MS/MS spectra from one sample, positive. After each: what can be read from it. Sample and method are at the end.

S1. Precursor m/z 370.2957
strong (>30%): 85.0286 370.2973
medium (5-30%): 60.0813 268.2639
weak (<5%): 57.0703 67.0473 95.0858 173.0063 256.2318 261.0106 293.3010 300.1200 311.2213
[M+H]+ of CAR 14:1, C21H39NO4 (rule-based lipid annotation). Retention time: 5.5 min.
Peak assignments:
- 370.2973 C21H40NO4+ (precursor)
- 268.2639 C17H34NO+ (loss of C4H6O3)
- 85.0286 C4H5O2+
- 60.0813 C3H10N+

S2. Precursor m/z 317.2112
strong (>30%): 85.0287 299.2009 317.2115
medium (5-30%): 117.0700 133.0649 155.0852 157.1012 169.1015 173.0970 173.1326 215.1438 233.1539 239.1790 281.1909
Tentative composition C20H29O3+. Estimated probability 0.80. Retention time: 4.6 min.
Peak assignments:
- 317.2115 C20H29O3+ (precursor)
- 299.2009 C20H27O2+ (loss of H2O)
- 281.1909 C20H25O+ (loss of 2 H2O)
- 239.1790 C18H23+ (loss of C2H6O3)
- 233.1539 C15H21O2+ (loss of C5H8O)
- 215.1438 C15H19O+ (loss of C5H10O2)
- 173.1326 C13H17+ (loss of C7H12O3)
- 173.0970 C12H13O+ (loss of C8H16O2)
- 169.1015 C13H13+ (loss of C7H16O3)
- 157.1012 C12H13+ (loss of C8H16O3)
- 155.0852 C12H11+ (loss of C8H18O3)
- 133.0649 C9H9O+ (loss of C11H20O2)
- 117.0700 C9H9+
- 85.0287 C4H5O2+

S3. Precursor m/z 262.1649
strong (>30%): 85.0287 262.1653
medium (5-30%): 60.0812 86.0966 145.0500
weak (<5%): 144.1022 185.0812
Level 3: CAR 5:0;O | C12H23NO5 | [M+H]+. Retention time: 0.4 min.
Peak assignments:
- 262.1653 C12H24NO5+ (precursor)
- 185.0812 C9H13O4+ (loss of C3H11NO)
- 145.0500 C6H9O4+ (loss of C6H15NO)
- 86.0966 C5H12N+ (loss of C7H12O5)
- 85.0287 C4H5O2+ (loss of C8H19NO3)
- 60.0812 C3H10N+

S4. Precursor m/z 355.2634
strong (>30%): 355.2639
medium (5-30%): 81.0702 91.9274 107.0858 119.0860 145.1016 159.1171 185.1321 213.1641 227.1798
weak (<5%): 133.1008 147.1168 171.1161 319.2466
The ion is C24H35O2+. Estimated probability 1.00. Retention time: 4.9 min.
Possible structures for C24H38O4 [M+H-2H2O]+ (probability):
- Apocholic acid, CC(CCC(=O)O)C1CCC2=C3CCC4CC(O)CCC4(C)C3CC(O)C21C 0.26
- 7alpha,12alpha-Dihydroxy-5beta-chol-2-en-24-oic Acid, CC(CCC(=O)O)C1CCC2C3C(O)CC4CC=CCC4(C)C3CC(O)C12C 0.08
- not listed 0.66
Peak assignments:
- 355.2639 C24H35O2+ (precursor)
- 227.1798 C17H23+ (loss of C7H12O2)
- 213.1641 C16H21+ (loss of C8H14O2)
- 185.1321 C14H17+ (loss of C10H18O2)
- 159.1171 C12H15+ (loss of C12H20O2)
- 147.1168 C11H15+
- 145.1016 C11H13+
- 133.1008 C10H13+
- 119.0860 C9H11+
- 107.0858 C8H11+
- 81.0702 C6H9+

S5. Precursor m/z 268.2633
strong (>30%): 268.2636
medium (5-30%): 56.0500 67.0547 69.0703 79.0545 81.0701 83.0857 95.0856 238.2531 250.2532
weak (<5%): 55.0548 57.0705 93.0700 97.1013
The ion is C17H34NO+. Estimated probability 1.00. Retention time: 5.5 min.
Peak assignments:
- 268.2636 C17H34NO+ (precursor)
- 250.2532 C17H32N+ (loss of H2O)
- 238.2531 C16H32N+ (loss of CH2O)
- 97.1013 C7H13+ (loss of C10H21NO)
- 95.0856 C7H11+ (loss of C10H23NO)
- 93.0700 C7H9+ (loss of C10H25NO)
- 83.0857 C6H11+ (loss of C11H23NO)
- 81.0701 C6H9+ (loss of C11H25NO)
- 79.0545 C6H7+ (loss of C11H27NO)
- 69.0703 C5H9+ (loss of C12H25NO)
- 67.0547 C5H7+
- 57.0705 C4H9+
- 56.0500 C3H6N+
- 55.0548 C4H7+

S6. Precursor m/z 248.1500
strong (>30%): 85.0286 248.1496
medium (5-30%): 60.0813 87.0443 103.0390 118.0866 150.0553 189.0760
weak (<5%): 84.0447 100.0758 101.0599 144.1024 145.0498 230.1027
C11H21NO5, seen as [M+H]+: CAR 4:0;O. The places of the oxygens and of any double bond are not determined. Retention time: 0.3 min.
Peak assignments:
- 248.1496 C11H22NO5+ (precursor)
- 189.0760 C8H13O5+ (loss of C3H9N)
- 144.1024 C7H14NO2+ (loss of C4H8O3)
- 103.0390 C4H7O3+ (loss of C7H15NO2)
- 85.0286 C4H5O2+ (loss of C7H17NO3)
- 60.0813 C3H10N+ (loss of C8H12O5)

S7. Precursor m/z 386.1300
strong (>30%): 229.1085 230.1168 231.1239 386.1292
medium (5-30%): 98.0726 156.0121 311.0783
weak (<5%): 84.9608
Ion C18H20N5O3S+, likely [M+H]+ of C18H19N5O3S; structure open. Estimated probability 0.98. Retention time: 5.1 min.
Possible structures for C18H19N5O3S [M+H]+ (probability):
- Nc1ccc(S(=O)(=O)Nc2nc3ccccc3nc2N2CCOCC2)cc1 0.11
- not listed 0.89
Peak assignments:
- 386.1292 C18H20N5O3S+ (precursor)
- 231.1239 C12H15N4O+ (loss of C6H5NO2S)
- 230.1168 C12H14N4O+•
- 229.1085 C12H13N4O+ (loss of C6H7NO2S)
- 156.0121 C6H6NO2S+

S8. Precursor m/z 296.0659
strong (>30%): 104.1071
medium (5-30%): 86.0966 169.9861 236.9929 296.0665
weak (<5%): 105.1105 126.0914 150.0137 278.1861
C8H20NO6P, seen as [M+K]+; assigned to Glycero-3-phosphocholine, C[N+](C)(C)CCOP(=O)([O-])OCC(O)CO. Class: Glycerophospholipids. Estimated probability 0.94. Retention time: 0.3 min.
Possible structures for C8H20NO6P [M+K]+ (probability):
- Glycero-3-phosphocholine, C[N+](C)(C)CCOP(=O)([O-])OCC(O)CO 0.94
- not listed 0.06
Peak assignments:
- 296.0665 C8H20KNO6P+ (precursor)
- 236.9929 C5H11KO6P+ (*CCOP(=O)([O-])OCC(O)CO)
- 104.1071 C5H14NO+ choline
- 86.0966 C5H12N+

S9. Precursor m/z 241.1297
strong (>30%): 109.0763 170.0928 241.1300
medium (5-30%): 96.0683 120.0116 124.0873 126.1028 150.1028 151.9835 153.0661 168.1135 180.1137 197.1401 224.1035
[M+H]+ of Anserine (C10H16N4O3); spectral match. Cn1cncc1CC(NC(=O)CCN)C(=O)O. Retention time: 0.2 min.
Peak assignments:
- 241.1300 C10H17N4O3+ (precursor)
- 224.1035 C10H14N3O3+ (loss of NH3)
- 197.1401 C9H17N4O+ (loss of CO2)
- 180.1137 C9H14N3O+ (loss of CH3NO2)
- 170.0928 C7H12N3O2+ (*NC(Cc1cncn1C)C(=O)O)
- 168.1135 C8H14N3O+ (loss of C2H3NO2)
- 153.0661 C7H9N2O2+ (*C(Cc1cncn1C)C(=O)O)
- 150.1028 C8H12N3+ (loss of C2H5NO3)
- 126.1028 C6H12N3+ (loss of C4H5NO3)
- 124.0873 C6H10N3+ (loss of C4H7NO3)
- 109.0763 C6H9N2+ (loss of C4H8N2O3)

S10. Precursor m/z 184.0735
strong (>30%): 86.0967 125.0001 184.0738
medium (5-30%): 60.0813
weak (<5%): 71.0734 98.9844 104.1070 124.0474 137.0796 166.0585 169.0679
The ion is C5H15NO4P+. Estimated probability 1.00. Retention time: 0.3 min.
Possible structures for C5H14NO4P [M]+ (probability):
- Phosphocholine, C[N+](C)(C)CCOP(=O)([O-])O 0.48
- not listed 0.52
Peak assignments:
- 184.0738 C5H15NO4P+ (precursor)
- 125.0001 C2H6O4P+ (loss of C3H9N)
- 98.9844 H4O4P+ (loss of C5H11N)
- 86.0967 C5H12N+ (loss of H3PO4)
- 60.0813 C3H10N+ (loss of C2H5O4P)

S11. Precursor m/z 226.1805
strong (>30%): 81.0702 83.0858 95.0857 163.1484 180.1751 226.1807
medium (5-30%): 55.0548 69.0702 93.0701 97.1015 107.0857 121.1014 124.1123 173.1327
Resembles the [M+H-H2O]+ spectrum of FA 13:1;O2 (m/z 227.1642); the precursor differs by +HN -O. Ion formula C13H24NO2+. Probably O replaced by NH (such as acid to amide); the site is not known. Treat the relationship as a lead only. Retention time: 4.3 min.
Peak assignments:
- 226.1807 C13H24NO2+ (precursor)
- 180.1751 C12H22N+ (loss of CH2O2)
- 163.1484 C12H19+ (loss of CH5NO2)
- 124.1123 C8H14N+ (loss of C5H10O2)
- 121.1014 C9H13+ (loss of C4H11NO2)
- 107.0857 C8H11+ (loss of C5H13NO2)
- 97.1015 C7H13+ (loss of C6H11NO2)
- 95.0857 C7H11+ (loss of C6H13NO2)
- 93.0701 C7H9+ (loss of C6H15NO2)
- 83.0858 C6H11+ (loss of C7H13NO2)
- 81.0702 C6H9+ (loss of C7H15NO2)
- 69.0702 C5H9+ (loss of C8H15NO2)
- 55.0548 C4H7+ (loss of C9H17NO2)

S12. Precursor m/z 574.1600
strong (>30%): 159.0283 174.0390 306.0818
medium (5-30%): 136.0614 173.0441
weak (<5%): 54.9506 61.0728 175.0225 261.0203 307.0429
Not annotated. Retention time: 0.4 min.

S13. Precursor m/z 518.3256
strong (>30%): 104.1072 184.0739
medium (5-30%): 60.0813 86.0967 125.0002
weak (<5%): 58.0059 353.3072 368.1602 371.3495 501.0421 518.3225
Lipid: LPC 18:3 (C26H48NO7P, [M+H]+). Retention time: 5.7 min.
Peak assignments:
- 518.3225 C26H49NO7P+ (precursor)
- 184.0739 C5H15NO4P+
- 125.0002 C2H6O4P+
- 104.1072 C5H14NO+
- 86.0967 C5H12N+
- 60.0813 C3H10N+

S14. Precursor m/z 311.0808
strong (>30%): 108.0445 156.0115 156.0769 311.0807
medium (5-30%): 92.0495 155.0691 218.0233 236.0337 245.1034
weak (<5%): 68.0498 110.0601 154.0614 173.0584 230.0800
Putatively Sulfadimethoxine (C12H14N4O4S, [M+H]+): COc1cc(NS(=O)(=O)c2ccc(N)cc2)nc(OC)n1 Could also be Sulfadoxine (COc1ncnc(NS(=O)(=O)c2ccc(N)cc2)c1OC). Retention time: 3.6 min.
Peak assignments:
- 311.0807 C12H15N4O4S+ (precursor)
- 245.1034 C12H13N4O2+ (loss of H2O2S)
- 218.0233 C6H8N3O4S+ (loss of C6H7N)
- 156.0769 C6H10N3O2+ (loss of C6H5NO2S)
- 156.0115 C6H6NO2S+ (loss of C6H9N3O2)
- 154.0614 C6H8N3O2+ (loss of C6H7NO2S)
- 110.0601 C6H8NO+
- 108.0445 C6H6NO+
- 92.0495 C6H6N+

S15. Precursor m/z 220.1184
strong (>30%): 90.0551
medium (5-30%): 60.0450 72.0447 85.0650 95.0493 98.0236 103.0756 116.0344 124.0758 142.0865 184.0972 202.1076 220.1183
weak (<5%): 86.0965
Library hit: pantothenic acid; C9H17NO5; [M+H]+; C(C)(C)(CO)C(O)C(=O)NCCC(=O)O. Retention time: 0.5 min.
Peak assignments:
- 220.1183 C9H18NO5+ (precursor)
- 202.1076 C9H16NO4+ (loss of H2O)
- 184.0972 C9H14NO3+ (loss of 2 H2O)
- 142.0865 C7H12NO2+ (loss of C2H6O3)
- 124.0758 C7H10NO+ (loss of C2H8O4)
- 116.0344 C4H6NO3+ (*C(=O)NCCC(=O)O)
- 103.0756 C5H11O2+ (*C(O)C(C)(C)CO)
- 98.0236 C4H4NO2+ (loss of C5H14O3)
- 95.0493 C6H7O+ (loss of C3H11NO4)
- 90.0551 C3H8NO2+ (loss of C6H10O3)
- 86.0965 C5H12N+ (loss of C4H6O5)
- 85.0650 C5H9O+ (loss of C4H9NO4)
- 72.0447 C3H6NO+ (loss of C6H12O4)

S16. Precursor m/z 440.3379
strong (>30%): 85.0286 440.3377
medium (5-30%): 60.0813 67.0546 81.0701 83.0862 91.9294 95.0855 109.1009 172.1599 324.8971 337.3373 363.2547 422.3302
[M+H]+ of CAR 18:2;O, C25H45NO5 (rule-based lipid annotation). Retention time: 5.2 min.
Peak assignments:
- 440.3377 C25H46NO5+ (precursor)
- 363.2547 C22H35O4+ (loss of C3H11NO)
- 109.1009 C8H13+
- 95.0855 C7H11+
- 85.0286 C4H5O2+
- 83.0862 C6H11+
- 81.0701 C6H9+
- 67.0546 C5H7+
- 60.0813 C3H10N+

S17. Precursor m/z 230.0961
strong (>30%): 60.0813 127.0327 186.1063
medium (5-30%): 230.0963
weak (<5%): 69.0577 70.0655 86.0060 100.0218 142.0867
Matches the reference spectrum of Ergothioneine. Formula C9H15N3O2S, ion [M+H]+, structure C[N+](C)(C)C(Cc1c[nH]c(=S)[nH]1)C(=O)[O-]. Retention time: 0.3 min.
Peak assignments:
- 230.0963 C9H16N3O2S+ (precursor)
- 186.1063 C8H16N3S+ (loss of CO2)
- 127.0327 C5H7N2S+ (loss of C4H9NO2)
- 100.0218 C4H6NS+ (loss of C5H10N2O2)
- 86.0060 C3H4NS+ (loss of C6H12N2O2)
- 60.0813 C3H10N+ protonated trimethylamine

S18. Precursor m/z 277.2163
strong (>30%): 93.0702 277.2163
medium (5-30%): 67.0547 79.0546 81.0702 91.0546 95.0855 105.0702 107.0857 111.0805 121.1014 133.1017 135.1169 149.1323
The ion is C18H29O2+. Class: Fatty Acyls. Estimated probability 1.00. Retention time: 5.6 min.
Peak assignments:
- 277.2163 C18H29O2+ (precursor)
- 149.1323 C11H17+ (loss of C7H12O2)
- 135.1169 C10H15+ (loss of C8H14O2)
- 133.1017 C10H13+ (loss of C8H16O2)
- 121.1014 C9H13+ (loss of C9H16O2)
- 111.0805 C7H11O+ (loss of C11H18O)
- 107.0857 C8H11+ (loss of C10H18O2)
- 105.0702 C8H9+ (loss of C10H20O2)
- 95.0855 C7H11+ (loss of C11H18O2)
- 93.0702 C7H9+ (loss of C11H20O2)
- 91.0546 C7H7+ (loss of C11H22O2)
- 81.0702 C6H9+ (loss of C12H20O2)
- 79.0546 C6H7+ (loss of C12H22O2)
- 67.0547 C5H7+

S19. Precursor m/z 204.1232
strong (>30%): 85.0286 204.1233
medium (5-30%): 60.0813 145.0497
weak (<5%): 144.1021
[M]+, C9H18NO4, CC(=O)OC(CC(=O)O)C[N+](C)(C)C, Acetylcarnitine [level 2] Shorthand CAR 2:0. Retention time: 0.3 min.
Peak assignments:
- 204.1233 C9H18NO4+ (precursor)
- 145.0497 C6H9O4+ (*CC(CC(=O)O)OC(C)=O)
- 144.1021 C7H14NO2+ (loss of C2H4O2)
- 85.0286 C4H5O2+ acylcarnitine marker
- 60.0813 C3H10N+ protonated trimethylamine

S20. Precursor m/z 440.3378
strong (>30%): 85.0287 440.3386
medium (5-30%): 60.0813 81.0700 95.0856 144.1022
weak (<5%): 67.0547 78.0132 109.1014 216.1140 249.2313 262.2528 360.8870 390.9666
[M+H]+ of CAR 18:2;O, C25H45NO5 (rule-based lipid annotation). Retention time: 5.7 min.
Peak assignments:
- 440.3386 C25H46NO5+ (precursor)
- 144.1022 C7H14NO2+
- 95.0856 C7H11+
- 85.0287 C4H5O2+
- 81.0700 C6H9+
- 67.0547 C5H7+
- 60.0813 C3H10N+

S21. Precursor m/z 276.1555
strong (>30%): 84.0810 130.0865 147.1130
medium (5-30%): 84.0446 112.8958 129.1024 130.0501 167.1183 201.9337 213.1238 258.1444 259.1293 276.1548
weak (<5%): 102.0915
[M+H]+ of C11H21N3O5; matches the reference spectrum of C(=O)(O)C(N)CCC(=O)NCCCCC(N)C(=O)O. Retention time: 0.2 min.
Peak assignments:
- 276.1548 C11H22N3O5+ (precursor)
- 259.1293 C11H19N2O5+ (loss of NH3)
- 258.1444 C11H20N3O4+ (loss of H2O)
- 213.1238 C10H17N2O3+ (loss of CH5NO2)
- 167.1183 C9H15N2O+ (loss of C2H7NO4)
- 147.1130 C6H15N2O2+ (*NCCCCC(N)C(=O)O)
- 130.0865 C6H12NO2+ (*CCCCC(N)C(=O)O)
- 130.0501 C5H8NO3+ (*C(=O)CCC(N)C(=O)O)
- 129.1024 C6H13N2O+ (loss of C5H9NO4)
- 102.0915 C5H12NO+ (loss of C6H10N2O4)
- 84.0810 C5H10N+ (loss of C6H12N2O5)
- 84.0446 C4H6NO+ (loss of C7H16N2O4)

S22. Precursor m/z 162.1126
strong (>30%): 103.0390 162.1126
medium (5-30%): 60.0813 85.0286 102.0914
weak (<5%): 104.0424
The ion is C7H16NO3+. Estimated probability 1.00. Retention time: 0.3 min.
Peak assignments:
- 162.1126 C7H16NO3+ (precursor)
- 103.0390 C4H7O3+ (loss of C3H9N)
- 102.0914 C5H12NO+ (loss of C2H4O2)
- 85.0286 C4H5O2+ (loss of C3H11NO)
- 60.0813 C3H10N+ (loss of C4H6O3)

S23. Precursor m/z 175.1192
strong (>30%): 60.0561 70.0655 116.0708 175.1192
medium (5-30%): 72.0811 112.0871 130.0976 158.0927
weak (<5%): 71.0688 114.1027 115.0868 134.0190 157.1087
Arginine, C6H14N4O2, [M+H]+, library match (level 2). SMILES N=C(N)NCCCC(N)C(=O)O. Retention time: 0.2 min.
Peak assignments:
- 175.1192 C6H15N4O2+ (precursor)
- 158.0927 C6H12N3O2+ (loss of NH3)
- 157.1087 C6H13N4O+ (loss of H2O)
- 130.0976 C5H12N3O+ (loss of CH3NO)
- 116.0708 C5H10NO2+ (*CCCC(N)C(=O)O)
- 115.0868 C5H11N2O+ (loss of CH4N2O)
- 114.1027 C5H12N3+ (loss of CH3NO2)
- 112.0871 C5H10N3+ (loss of CH5NO2)
- 72.0811 C4H10N+ (loss of C2H5N3O2)
- 70.0655 C4H8N+ (loss of C2H7N3O2)

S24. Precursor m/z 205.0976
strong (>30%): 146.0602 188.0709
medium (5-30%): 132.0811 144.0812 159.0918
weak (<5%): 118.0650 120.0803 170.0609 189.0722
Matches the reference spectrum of Tryptophan. Formula C11H12N2O2, ion [M+H]+, structure NC(Cc1c[nH]c2ccccc12)C(=O)O. The isomer O=C(O)CNCc1c[nH]c2ccccc12 fits about as well. Retention time: 0.8 min.
Peak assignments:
- 188.0709 C11H10NO2+ (loss of NH3)
- 170.0609 C11H8NO+ (loss of H2O + NH3)
- 159.0918 C10H11N2+ (loss of CH2O2)
- 146.0602 C9H8NO+ (loss of C2H5NO)
- 144.0812 C10H10N+ (loss of CH3NO2)
- 132.0811 C9H10N+ (loss of C2H3NO2)
- 118.0650 C8H8N+ (loss of C3H5NO2)

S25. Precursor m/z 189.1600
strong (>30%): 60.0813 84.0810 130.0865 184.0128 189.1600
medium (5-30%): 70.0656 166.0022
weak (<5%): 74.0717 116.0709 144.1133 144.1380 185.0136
[M+H]+ of Nepsilon,nepsilon,nepsilon-trimethyllysine (C9H20N2O2); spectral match. C[N+](C)(C)CCCCC(N)C(=O)[O-]. Retention time: 0.2 min.
Peak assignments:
- 189.1600 C9H21N2O2+ (precursor)
- 144.1380 C8H18NO+ (loss of CH3NO)
- 130.0865 C6H12NO2+ (loss of C3H9N)
- 84.0810 C5H10N+ (loss of C4H11NO2)
- 60.0813 C3H10N+ protonated trimethylamine

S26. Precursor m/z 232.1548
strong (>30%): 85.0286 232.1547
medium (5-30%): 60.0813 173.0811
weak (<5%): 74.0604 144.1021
Level 3: CAR 4:0 | C11H21NO4 | [M+H]+. Retention time: 0.6 min.
Peak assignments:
- 232.1547 C11H22NO4+ (precursor)
- 173.0811 C8H13O4+ (loss of C3H9N)
- 85.0286 C4H5O2+ (loss of C7H17NO2)
- 74.0604 C3H8NO+ (loss of C8H14O3)
- 60.0813 C3H10N+ (loss of C8H12O4)

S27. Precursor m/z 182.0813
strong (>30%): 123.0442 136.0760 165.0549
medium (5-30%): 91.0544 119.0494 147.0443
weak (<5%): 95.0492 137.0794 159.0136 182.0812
C9H11NO3, seen as [M+H]+. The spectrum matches Tyrosine, NC(Cc1ccc(O)cc1)C(=O)O (MSI level 2). Retention time: 0.3 min.
Peak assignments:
- 182.0812 C9H12NO3+ (precursor)
- 165.0549 C9H9O3+ (loss of NH3)
- 147.0443 C9H7O2+ (loss of H2O + NH3)
- 136.0760 C8H10NO+ (loss of CH2O2)
- 123.0442 C7H7O2+ (loss of C2H5NO)
- 119.0494 C8H7O+ (loss of CH5NO2)
- 95.0492 C6H7O+ (loss of C3H5NO2)
- 91.0544 C7H7+ (loss of C2H5NO3)

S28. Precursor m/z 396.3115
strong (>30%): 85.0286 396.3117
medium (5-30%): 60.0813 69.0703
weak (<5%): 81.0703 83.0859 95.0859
The ion is C23H42NO4+. Estimated probability 1.00. Retention time: 5.7 min.
Peak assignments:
- 396.3117 C23H42NO4+ (precursor)
- 85.0286 C4H5O2+
- 69.0703 C5H9+
- 60.0813 C3H10N+

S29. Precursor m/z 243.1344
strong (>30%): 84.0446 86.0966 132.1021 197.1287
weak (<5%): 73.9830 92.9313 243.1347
The ion is C11H19N2O4+. Class: Carboxylic acids and derivatives. Estimated probability 1.00. Retention time: 2.3 min.
Peak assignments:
- 243.1347 C11H19N2O4+ (precursor)
- 197.1287 C10H17N2O2+ (loss of CH2O2)
- 132.1021 C6H14NO2+ (loss of C5H5NO2)
- 86.0966 C5H12N+ (loss of C6H7NO4)
- 84.0446 C4H6NO+ (loss of C7H13NO3)

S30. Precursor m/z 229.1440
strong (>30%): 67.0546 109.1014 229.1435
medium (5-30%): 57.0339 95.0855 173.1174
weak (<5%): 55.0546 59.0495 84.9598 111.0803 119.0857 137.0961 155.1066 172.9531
Ion C12H21O4+, likely [M+H]+ of C12H20O4; structure open. Estimated probability 0.94. Retention time: 3.1 min.
Peak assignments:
- 229.1435 C12H21O4+ (precursor)
- 173.1174 C9H17O3+ (loss of C3H4O)
- 155.1066 C9H15O2+ (loss of C3H6O2)
- 119.0857 C9H11+ (loss of C3H10O4)
- 111.0803 C7H11O+ (loss of C5H10O3)
- 109.1014 C8H13+ (loss of C4H8O4)
- 95.0855 C7H11+ (loss of C5H10O4)
- 67.0546 C5H7+ (loss of C7H14O4)
- 57.0339 C3H5O+ (loss of C9H16O3)

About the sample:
Source: Mus musculus
Instrument: Q Exactive
Preparation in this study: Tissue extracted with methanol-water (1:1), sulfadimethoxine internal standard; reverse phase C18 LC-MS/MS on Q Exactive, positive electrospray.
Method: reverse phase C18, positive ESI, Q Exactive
Extract: methanol-water (1:1)
Study: ABX 3D Mouse Plates 1-16
